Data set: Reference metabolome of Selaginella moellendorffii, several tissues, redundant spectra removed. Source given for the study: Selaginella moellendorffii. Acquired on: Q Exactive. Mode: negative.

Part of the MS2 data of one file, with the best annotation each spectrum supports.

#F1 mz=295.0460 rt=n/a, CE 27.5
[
111.009 (1.000) [C5H3O3-]
173.009 (0.218) [C6H5O6-]
85.029 (0.186) [C4H5O2-]
154.998 (0.122)
129.019 (0.035)
]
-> C13H11O8-; most likely C13H12O8 as [M-H]-. No structure assigned.
Candidates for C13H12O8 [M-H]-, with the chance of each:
- 1-benzoyloxypropane-1,2,3-tricarboxylic acid, O=C(O)CC(C(=O)O)C(OC(=O)c1ccccc1)C(=O)O 0.15
- 2-benzoyloxypropane-1,2,3-tricarboxylic acid, O=C(O)CC(CC(=O)O)(OC(=O)c1ccccc1)C(=O)O 0.08
- 2-(2-benzoyloxy-2-oxoethyl)-2-hydroxybutanedioic acid, O=C(O)CC(O)(CC(=O)OC(=O)c1ccccc1)C(=O)O 0.04
- not listed 0.73

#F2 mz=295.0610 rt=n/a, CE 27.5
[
295.061 (1.000) [C17H11O5- (precursor)]
175.040 (0.192) [C10H7O3-]
251.072 (0.179) [C16H11O3-]
253.051 (0.079) [C15H9O4-]
93.034 (0.072) [C6H5O-]
209.061 (0.070) [C14H9O2-]
121.030 (0.069) [C7H5O2-]
201.019 (0.061)
145.030 (0.057) [C9H5O2-]
223.076 (0.056) [C15H11O2-]
]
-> Composition C17H11O5-; not identified further.

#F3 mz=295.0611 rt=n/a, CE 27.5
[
295.061 (1.000) [C17H11O5- (precursor)]
175.040 (0.267) [C10H7O3-]
253.050 (0.218) [C15H9O4-]
251.072 (0.216) [C16H11O3-]
201.020 (0.140)
93.034 (0.098) [C6H5O-]
209.061 (0.061) [C14H9O2-]
189.019 (0.060)
277.050 (0.026)
121.029 (0.025) [C7H5O2-]
]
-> Composition C17H11O5-; not identified further.

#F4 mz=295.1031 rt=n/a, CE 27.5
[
99.045 (1.000) [C5H7O2-]
59.014 (0.948) [C2H3O2-]
295.103 (0.784) [C11H19O9- (precursor)]
151.061 (0.617) [C5H11O5-]
57.034 (0.572) [C3H5O-]
161.045 (0.397) [C6H9O5-]
101.024 (0.252) [C4H5O3-]
125.024 (0.250) [C6H5O3-]
193.072 (0.209) [C7H13O6-]
89.024 (0.198) [C3H5O3-]
]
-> C11H19O9-; most likely C11H20O9 as [M-H]-. No structure assigned.
Candidates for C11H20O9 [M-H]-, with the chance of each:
- CC(O)(CC(=O)O)CC(=O)OCC(O)C(O)C(O)CO (in silico) 0.18
- not listed 0.82

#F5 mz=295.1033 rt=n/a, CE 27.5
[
99.045 (1.000) [C5H7O2-]
59.014 (0.873) [C2H3O2-]
151.061 (0.611) [C5H11O5-]
57.034 (0.599) [C3H5O-]
295.103 (0.390) [C11H19O9- (precursor)]
161.045 (0.357) [C6H9O5-]
125.024 (0.279) [C6H5O3-]
101.024 (0.249) [C4H5O3-]
193.071 (0.178) [C7H13O6-]
89.024 (0.104) [C3H5O3-]
]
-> Composition C11H19O9-; not identified further.

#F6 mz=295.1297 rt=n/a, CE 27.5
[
295.130 (1.000) [C14H19N2O5- (precursor)]
127.051 (0.977) [C5H7N2O2-]
122.037 (0.503) [C7H6O2-•]
123.045 (0.174) [C7H7O2-]
263.103 (0.172)
277.119 (0.108) [C14H17N2O4-]
235.109 (0.092) [C12H15N2O3-]
109.041 (0.076) [C5H5N2O-]
145.062 (0.075) [C5H9N2O3-]
59.014 (0.071) [C2H3O2-]
]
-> C14H19N2O5-; most likely C14H20N2O5 as [M-H]-. No structure assigned. Class: Carboxylic acids and derivatives.

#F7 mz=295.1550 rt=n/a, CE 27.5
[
253.144 (1.000) [C14H21O4-]
59.014 (0.203) [C2H3O2-]
207.139 (0.157) [C13H19O2-]
85.029 (0.151) [C4H5O2-]
235.133 (0.094)
191.144 (0.067) [C13H19O-]
295.154 (0.055) [C16H23O5- (precursor)]
151.113 (0.048) [C10H15O-]
189.129 (0.034)
]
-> C16H23O5-; most likely C16H24O5 as [M-H]-. No structure assigned.

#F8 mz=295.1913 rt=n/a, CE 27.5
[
295.191 (1.000) [C17H27O4- (precursor)]
195.103 (0.388) [C11H15O3-]
277.181 (0.060) [C17H25O3-]
99.081 (0.057) [C6H11O-]
151.113 (0.042) [C10H15O-]
149.097 (0.016) [C10H13O-]
233.191 (0.016) [C16H25O-]
155.108 (0.014)
167.107 (0.014)
293.176 (0.014)
]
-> Composition C17H27O4-; not identified further. Class: Fatty Acyls.

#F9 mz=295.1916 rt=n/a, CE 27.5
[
295.192 (1.000) [C17H27O4- (precursor)]
277.181 (0.480) [C17H25O3-]
233.191 (0.069) [C16H25O-]
113.097 (0.060) [C7H13O-]
59.014 (0.050) [C2H3O2-]
153.128 (0.040) [C10H17O-]
165.129 (0.035) [C11H17O-]
97.066 (0.031) [C6H9O-]
81.001 (0.029)
]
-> Composition C17H27O4-; not identified further.

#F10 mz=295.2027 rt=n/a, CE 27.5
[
295.203 (1.000) [C16H27N2O3- (precursor)]
58.030 (0.291) [C2H4NO-]
129.103 (0.288) [C6H13N2O-]
141.104 (0.118) [C7H13N2O-]
251.213 (0.101) [C15H27N2O-]
277.192 (0.076) [C16H25N2O2-]
112.077 (0.068) [C6H10NO-]
164.108 (0.029) [C10H14NO-]
125.072 (0.016) [C6H9N2O-]
149.997 (0.015)
]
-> C16H27N2O3-; most likely C16H28N2O3 as [M-H]-. No structure assigned.

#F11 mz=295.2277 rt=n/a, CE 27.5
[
295.228 (1.000) [C18H31O3- (precursor)]
249.222 (0.142) [C17H29O-]
141.128 (0.113) [C9H17O-]
155.144 (0.050) [C10H19O-]
127.113 (0.017) [C8H15O-]
277.218 (0.011) [C18H29O2-]
63.921 (0.008)
228.009 (0.008)
]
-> [M-H]- of FA 18:2;O, C18H32O3; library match, given at the level the spectrum supports. Compound class: fatty acid.

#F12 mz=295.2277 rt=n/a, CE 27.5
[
295.228 (1.000) [C18H31O3- (precursor)]
113.097 (0.038) [C7H13O-]
179.144 (0.020) [C12H19O-]
181.123 (0.008) [C11H17O2-]
]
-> Composition C18H31O3-; not identified further.

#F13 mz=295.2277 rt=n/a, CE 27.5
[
295.228 (1.000) [C18H31O3- (precursor)]
277.217 (0.252) [C18H29O2-]
171.102 (0.231) [C9H15O3-]
155.144 (0.034) [C10H19O-]
183.102 (0.019)
164.049 (0.017)
198.945 (0.017)
102.055 (0.015)
66.048 (0.014)
67.900 (0.014)
]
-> Composition C18H31O3-; not identified further. Class: Fatty Acyls.

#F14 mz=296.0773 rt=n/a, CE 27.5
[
123.045 (1.000) [C7H7O2-]
102.056 (0.514) [C4H8NO2-]
252.088 (0.362) [C12H14NO5-]
149.024 (0.079) [C8H5O3-]
296.077 (0.052) [C13H14NO7- (precursor)]
]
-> C13H14NO7-; most likely C13H15NO7 as [M-H]-. No structure assigned.
Candidates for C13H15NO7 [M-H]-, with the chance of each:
- 2-[(2-hydroxy-4-methoxybenzoyl)amino]pentanedioic acid, COc1ccc(C(=O)NC(CCC(=O)O)C(=O)O)c(O)c1 0.14
- N-(4-hydroxy-3-methoxybenzoyl)-glutamic acid, COc1cc(C(=O)NC(CCC(=O)O)C(=O)O)ccc1O 0.12
- Cc1cc(=O)oc(C)c1C(=O)NC(CCC(=O)O)C(=O)O (in silico) 0.03
- not listed 0.71

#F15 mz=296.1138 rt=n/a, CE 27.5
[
296.114 (1.000) [C14H18NO6- (precursor)]
100.040 (0.619) [C4H6NO2-]
82.030 (0.552) [C4H4NO-]
250.108 (0.359) [C13H16NO4-]
128.035 (0.249) [C5H6NO3-]
134.037 (0.213) [C8H6O2-•]
149.061 (0.208) [C9H9O2-]
122.037 (0.154) [C7H6O2-•]
264.088 (0.135) [C13H14NO5-]
236.093 (0.124) [C12H14NO4-]
]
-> Composition C14H18NO6-; not identified further.

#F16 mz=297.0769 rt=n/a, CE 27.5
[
297.077 (1.000) [C17H13O5- (precursor)]
279.067 (0.318) [C17H11O4-]
227.071 (0.270) [C14H11O3-]
93.034 (0.238) [C6H5O-]
235.077 (0.235) [C16H11O2-]
183.081 (0.158) [C13H11O-]
253.087 (0.140) [C16H13O3-]
119.050 (0.087) [C8H7O-]
225.092 (0.086) [C15H13O2-]
211.077 (0.082) [C14H11O2-]
]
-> Composition C17H13O5-; not identified further.

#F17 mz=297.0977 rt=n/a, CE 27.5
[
93.034 (1.000) [C6H5O-]
253.108 (0.505) [C13H17O5-]
297.098 (0.366) [C14H17O7- (precursor)]
165.128 (0.291) [C11H17O-]
181.123 (0.206) [C11H17O2-]
75.009 (0.187) [C2H3O3-]
163.113 (0.157) [C11H15O-]
209.118 (0.148) [C12H17O3-]
191.108 (0.142) [C12H15O2-]
59.014 (0.137) [C2H3O2-]
]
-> C14H17O7-; most likely C14H18O7 as [M-H]-. No structure assigned.

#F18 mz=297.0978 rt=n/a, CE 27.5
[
253.108 (1.000) [C13H17O5-]
181.123 (0.616) [C11H17O2-]
165.128 (0.510) [C11H17O-]
297.098 (0.461) [C14H17O7- (precursor)]
93.034 (0.366) [C6H5O-]
163.113 (0.263) [C11H15O-]
191.107 (0.152) [C12H15O2-]
209.118 (0.094) [C12H17O3-]
59.014 (0.061) [C2H3O2-]
97.065 (0.050) [C6H9O-]
]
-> C14H17O7-; most likely C14H18O7 as [M-H]-. No structure assigned.

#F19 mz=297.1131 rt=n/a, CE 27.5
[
267.103 (1.000) [C17H15O3-]
297.114 (0.578) [C18H17O4- (precursor)]
279.103 (0.246) [C18H15O3-]
248.084 (0.086)
222.068 (0.077)
234.069 (0.057)
249.093 (0.045) [C17H13O2-]
]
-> Composition C18H17O4-; not identified further.

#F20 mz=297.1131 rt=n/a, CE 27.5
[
145.066 (1.000) [C10H9O-]
173.061 (0.456) [C11H9O2-]
191.071 (0.370) [C11H11O3-]
93.034 (0.323) [C6H5O-]
130.042 (0.315) [C9H6O-•]
279.103 (0.234) [C18H15O3-]
162.068 (0.164) [C10H10O2-•]
161.061 (0.139) [C10H9O2-]
133.066 (0.128) [C9H9O-]
251.108 (0.097) [C17H15O2-]
]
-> Composition C18H17O4-; not identified further.

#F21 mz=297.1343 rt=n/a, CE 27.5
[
179.107 (1.000) [C11H15O2-]
161.097 (0.455) [C11H13O-]
59.014 (0.340) [C2H3O2-]
297.135 (0.316) [C15H21O6- (precursor)]
135.118 (0.154) [C10H15-]
91.040 (0.131) [C3H7O3-]
96.960 (0.071)
106.043 (0.062)
83.050 (0.059) [C5H7O-]
159.081 (0.058) [C11H11O-]
]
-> C15H21O6-; most likely C15H22O6 as [M-H]-. No structure assigned.

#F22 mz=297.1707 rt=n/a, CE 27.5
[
279.161 (1.000) [C16H23O4-]
181.087 (0.788) [C10H13O3-]
59.014 (0.325) [C2H3O2-]
127.076 (0.251) [C7H11O2-]
169.087 (0.250) [C9H13O3-]
157.087 (0.242) [C8H13O3-]
83.050 (0.205) [C5H7O-]
210.091 (0.181) [C11H14O4-•]
260.172 (0.161)
139.992 (0.151)
]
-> C16H25O5-; most likely C16H26O5 as [M-H]-. No structure assigned.

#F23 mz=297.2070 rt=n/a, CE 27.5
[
279.197 (1.000) [C17H27O3-]
297.207 (0.970) [C17H29O4- (precursor)]
183.013 (0.206)
149.097 (0.162) [C10H13O-]
235.206 (0.080) [C16H27O-]
139.113 (0.068) [C9H15O-]
214.898 (0.050)
111.081 (0.048) [C7H11O-]
137.097 (0.033)
109.061 (0.031)
]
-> Composition C17H29O4-; not identified further.

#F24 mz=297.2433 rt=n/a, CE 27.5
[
297.243 (1.000) [C18H33O3- (precursor)]
279.232 (0.110) [C18H31O2-]
171.102 (0.044) [C9H15O3-]
61.932 (0.023)
]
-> Composition C18H33O3-; not identified further. Class: Fatty Acyls.

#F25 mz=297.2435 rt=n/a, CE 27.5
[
297.243 (1.000) [C18H33O3- (precursor)]
279.234 (0.199) [C18H31O2-]
171.102 (0.043) [C9H15O3-]
214.896 (0.034)
155.108 (0.027) [C9H15O2-]
129.949 (0.026)
172.886 (0.024)
263.847 (0.023)
63.019 (0.018)
]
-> Composition C18H33O3-; not identified further.

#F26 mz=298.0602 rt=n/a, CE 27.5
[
298.060 (1.000) [C9H16NO8S- (precursor)]
88.040 (0.759) [C3H6NO2-]
96.960 (0.463) [HO4S-]
218.103 (0.392) [C9H16NO5-]
146.082 (0.287) [C6H12NO3-]
71.014 (0.074) [C3H3O2-]
59.014 (0.049) [C2H3O2-]
]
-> C9H16NO8S-; most likely C9H17NO8S as [M-H]-. No structure assigned. Class: Carboxylic acids and derivatives.
Candidates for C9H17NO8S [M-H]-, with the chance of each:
- CC(C)(COS(=O)(=O)O)C(O)C(=O)NCCC(=O)O (in silico) 0.15
- CC(C)(CO)C(O)C(=O)NCCC(=O)OS(=O)(=O)O 0.07
- CC(C)(CO)C(OS(=O)(=O)O)C(=O)NCCC(=O)O (in silico) 0.06
- not listed 0.72

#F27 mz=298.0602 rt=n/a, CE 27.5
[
298.060 (1.000) [C9H16NO8S- (precursor)]
88.040 (0.768) [C3H6NO2-]
96.960 (0.432) [HO4S-]
218.103 (0.383) [C9H16NO5-]
146.082 (0.319) [C6H12NO3-]
71.014 (0.078) [C3H3O2-]
59.014 (0.049) [C2H3O2-]
]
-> C9H16NO8S-; most likely C9H17NO8S as [M-H]-. No structure assigned. Class: Carboxylic acids and derivatives.
Candidates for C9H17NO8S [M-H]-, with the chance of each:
- CC(C)(COS(=O)(=O)O)C(O)C(=O)NCCC(=O)O (in silico) 0.15
- CC(C)(CO)C(O)C(=O)NCCC(=O)OS(=O)(=O)O 0.07
- CC(C)(CO)C(OS(=O)(=O)O)C(=O)NCCC(=O)O (in silico) 0.06
- not listed 0.72

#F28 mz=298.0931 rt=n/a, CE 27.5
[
88.040 (1.000) [C3H6NO2-]
298.093 (0.604) [C13H16NO7- (precursor)]
132.030 (0.492) [C4H6NO4-]
115.004 (0.259) [C4H3O4-]
138.092 (0.179) [C8H12NO-]
139.076 (0.152) [C8H11O2-]
182.083 (0.122) [C9H12NO3-]
71.014 (0.120) [C3H3O2-]
183.066 (0.077) [C9H11O4-]
280.083 (0.066) [C13H14NO6-]
]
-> C13H16NO7-; most likely C13H17NO7 as [M-H]-. No structure assigned.

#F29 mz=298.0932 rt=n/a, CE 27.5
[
132.030 (1.000) [C4H6NO4-]
88.040 (0.931) [C3H6NO2-]
298.093 (0.402) [C13H16NO7- (precursor)]
115.003 (0.203) [C4H3O4-]
138.092 (0.094) [C8H12NO-]
139.077 (0.088) [C8H11O2-]
71.014 (0.085) [C3H3O2-]
182.082 (0.054) [C9H12NO3-]
114.019 (0.047) [C4H4NO3-]
210.113 (0.044) [C11H16NO3-]
]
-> C13H16NO7-; most likely C13H17NO7 as [M-H]-. No structure assigned. Class: Carboxylic acids and derivatives.

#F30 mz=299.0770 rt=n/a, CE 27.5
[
137.024 (1.000) [C7H5O3-]
93.034 (0.435) [C6H5O-]
]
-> C13H15O8-; most likely C13H16O8 as [M-H]-. No structure assigned. Class: Organooxygen compounds.
Candidates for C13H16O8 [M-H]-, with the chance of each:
- Benzoic acid + 1O, O-Hex, O=C(O)c1ccc(OC2OC(CO)C(O)C(O)C2O)cc1 0.15
- not listed 0.85
